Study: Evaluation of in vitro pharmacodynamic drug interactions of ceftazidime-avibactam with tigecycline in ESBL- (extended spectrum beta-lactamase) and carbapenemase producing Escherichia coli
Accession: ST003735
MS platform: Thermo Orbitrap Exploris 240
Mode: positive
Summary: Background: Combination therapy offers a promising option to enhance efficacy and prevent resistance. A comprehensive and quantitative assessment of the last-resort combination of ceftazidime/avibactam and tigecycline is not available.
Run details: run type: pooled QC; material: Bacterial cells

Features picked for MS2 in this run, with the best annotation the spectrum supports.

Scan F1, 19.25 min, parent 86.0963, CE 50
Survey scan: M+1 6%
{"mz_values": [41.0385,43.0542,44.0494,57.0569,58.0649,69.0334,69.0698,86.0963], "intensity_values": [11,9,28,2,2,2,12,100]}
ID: The ion is C5H12N+. Possibly formed in the source.
Peaks:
  41.0385 C3H5+ (C2H7N lost)
  43.0542 C3H7+ (C2H5N lost)
  44.0494 C2H6N+ (C3H6 lost)
  58.0649 C3H8N+ (C2H4 lost)
  69.0698 C5H9+ (NH3 lost)
  86.0963 C5H12N+ precursor

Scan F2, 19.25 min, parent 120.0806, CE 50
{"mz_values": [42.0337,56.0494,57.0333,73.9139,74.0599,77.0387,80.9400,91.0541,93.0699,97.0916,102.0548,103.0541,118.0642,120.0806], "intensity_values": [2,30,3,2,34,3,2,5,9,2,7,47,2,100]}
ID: The ion is C8H10N+. Possibly formed in the source.
Peaks:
  56.0494 C3H6N+ (C5H4 lost)
  77.0387 C6H5+ (C2H5N lost)
  91.0541 C7H7+ (CH3N lost)
  93.0699 C7H9+ (HCN lost)
  103.0541 C8H7+ (NH3 lost)
  120.0806 C8H10N+ precursor

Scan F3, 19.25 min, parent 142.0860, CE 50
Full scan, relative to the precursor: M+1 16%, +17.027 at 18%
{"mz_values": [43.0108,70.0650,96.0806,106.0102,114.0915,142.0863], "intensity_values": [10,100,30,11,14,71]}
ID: The ion is C7H12NO2+.
Peaks:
  70.0650 C4H8N+ (C3H4O2 lost)
  96.0806 C6H10N+ (CH2O2 lost)
  114.0915 C6H12NO+ (CO lost)
  142.0863 C7H12NO2+ precursor
Possible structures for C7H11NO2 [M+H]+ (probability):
  CC1OC(=O)C2CCCN12: 0.18
  something else: 0.82

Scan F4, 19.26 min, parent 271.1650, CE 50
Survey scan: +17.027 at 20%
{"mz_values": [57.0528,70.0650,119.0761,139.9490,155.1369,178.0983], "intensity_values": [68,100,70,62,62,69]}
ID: Unassigned.

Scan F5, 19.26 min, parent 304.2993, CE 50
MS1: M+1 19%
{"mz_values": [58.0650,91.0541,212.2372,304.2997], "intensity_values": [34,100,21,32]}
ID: The ion is C21H38N+. Class: Benzene and substituted derivatives.
Peaks:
  58.0650 C3H8N+
  91.0541 C7H7+
  212.2372 C14H30N+ (C7H8 lost)
  304.2997 C21H38N+ precursor

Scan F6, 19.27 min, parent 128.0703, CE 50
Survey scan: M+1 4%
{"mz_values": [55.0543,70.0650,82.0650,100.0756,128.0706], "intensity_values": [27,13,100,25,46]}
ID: The ion is C6H10NO2+.
Peaks:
  55.0543 C4H7+ (C2H3NO2 lost)
  70.0650 C4H8N+ (C2H2O2 lost)
  82.0650 C5H8N+ (CH2O2 lost)
  100.0756 C5H10NO+ (CO lost)
  128.0706 C6H10NO2+ precursor
Possible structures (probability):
  O=C(O)C1=NCCCC1 as [M+H]+: 0.31
  Isoguvacine, O=C(O)C1=CCNCC1 as [M+H]+: 0.07
  O=C(O)C1CCC(O)CN1 as [M+H-H2O]+: 0.04
  4-Methylene-proline, C=C1CNC(C(=O)O)C1 as [M+H]+: 0.04
  something else: 0.54

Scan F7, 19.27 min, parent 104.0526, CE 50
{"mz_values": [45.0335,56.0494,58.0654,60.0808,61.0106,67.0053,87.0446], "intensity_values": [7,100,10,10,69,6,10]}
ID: The ion is C4H10NS+. Possibly formed in the source.
Peaks:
  56.0494 C3H6N+ (CH4S lost)
  58.0654 C3H8N+ (CH2S lost)
  60.0808 C3H10N+ (CS lost)
  61.0106 C2H5S+ (C2H5N lost)

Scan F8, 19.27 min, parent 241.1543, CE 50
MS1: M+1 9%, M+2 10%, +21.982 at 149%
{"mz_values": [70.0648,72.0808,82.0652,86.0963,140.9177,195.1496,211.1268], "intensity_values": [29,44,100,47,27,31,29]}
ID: Ion C12H21N2O3+, likely [M+H]+ of C12H20N2O3; structure open.
Peaks:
  70.0648 C4H8N+
  72.0808 C4H10N+
  82.0652 C5H8N+
  86.0963 C5H12N+
  195.1496 C11H19N2O+ (CH2O2 lost)

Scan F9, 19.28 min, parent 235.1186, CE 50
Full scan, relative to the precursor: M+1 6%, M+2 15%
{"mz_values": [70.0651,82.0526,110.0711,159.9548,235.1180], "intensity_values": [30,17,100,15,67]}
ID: Best structure, with high confidence: Cyclo(his-pro), O=C1C(Cc2cnc[nH]2)N=C(O)C2CCCN12 (C11H14N4O2, [M+H]+). Class: Carboxylic acids and derivatives.
Peaks:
  70.0651 C4H8N+ pyrrolinium (proline/pyrrolidine immonium)
  110.0711 C5H8N3+ histidine immonium
  235.1180 C11H15N4O2+ precursor
Possible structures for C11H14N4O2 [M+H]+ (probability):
  Cyclo(his-pro), O=C1C(Cc2cnc[nH]2)N=C(O)C2CCCN12: 0.96
  something else: 0.04

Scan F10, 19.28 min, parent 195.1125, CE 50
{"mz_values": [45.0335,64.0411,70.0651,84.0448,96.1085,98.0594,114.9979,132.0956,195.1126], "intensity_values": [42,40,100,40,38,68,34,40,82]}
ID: The ion is C10H15N2O2+.
Peaks:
  45.0335 C2H5O+
  70.0651 C4H8N+
  84.0448 C4H6NO+
  98.0594 C5H8NO+ (C5H7NO lost)
  195.1126 C10H15N2O2+ precursor

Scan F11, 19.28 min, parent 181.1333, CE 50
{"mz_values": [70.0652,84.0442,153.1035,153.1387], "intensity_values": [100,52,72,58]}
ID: The ion is C10H17N2O+.
Peaks:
  70.0652 C4H8N+
  84.0442 C4H6NO+ (C6H11N lost)
  153.1387 C9H17N2+ (CO lost)

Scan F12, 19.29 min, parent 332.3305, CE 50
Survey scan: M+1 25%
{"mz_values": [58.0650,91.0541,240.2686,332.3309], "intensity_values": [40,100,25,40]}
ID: The ion is C23H42N+. Class: Benzene and substituted derivatives.
Peaks:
  58.0650 C3H8N+
  91.0541 C7H7+
  240.2686 C16H34N+ (C7H8 lost)
  332.3309 C23H42N+ precursor
